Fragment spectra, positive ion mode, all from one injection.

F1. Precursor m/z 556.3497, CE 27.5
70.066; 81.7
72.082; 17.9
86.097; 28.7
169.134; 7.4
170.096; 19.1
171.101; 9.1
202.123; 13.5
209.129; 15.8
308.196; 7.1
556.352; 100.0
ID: C30H46N5O5+; most likely C30H45N5O5 as [M+H]+. No structure assigned.
Peaks: 556.352 C30H46N5O5+ precursor | 209.129 C11H17N2O2+ | 202.123 C13H16NO+ | 170.096 C12H12N+ | 169.134 C9H17N2O+ | 86.097 C5H12N+ | 72.082 C4H10N+ | 70.066 C4H8N+

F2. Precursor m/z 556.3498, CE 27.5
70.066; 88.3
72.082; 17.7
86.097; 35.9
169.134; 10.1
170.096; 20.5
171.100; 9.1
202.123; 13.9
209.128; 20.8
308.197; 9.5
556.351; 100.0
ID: C30H46N5O5+; most likely C30H45N5O5 as [M+H]+. No structure assigned.
Peaks: 556.351 C30H46N5O5+ precursor | 308.197 C16H26N3O3+ | 209.128 C11H17N2O2+ | 202.123 C13H16NO+ | 170.096 C12H12N+ | 169.134 C9H17N2O+ | 86.097 C5H12N+ | 72.082 C4H10N+ | 70.066 C4H8N+

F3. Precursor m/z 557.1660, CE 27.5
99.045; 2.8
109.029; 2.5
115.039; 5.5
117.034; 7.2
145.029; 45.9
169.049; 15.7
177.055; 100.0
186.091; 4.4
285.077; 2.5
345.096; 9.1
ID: Composition C28H29O12+; not identified further.
Peaks: 177.055 C10H9O3+ | 169.049 C8H9O4+ | 145.029 C9H5O2+ | 117.034 C8H5O+ | 115.039 C5H7O3+

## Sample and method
Species named by the depositors: Selaginella moellendorffii
Instrument: Q Exactive
Project: Reference metabolome of Selaginella moellendorffii, several tissues, redundant spectra removed
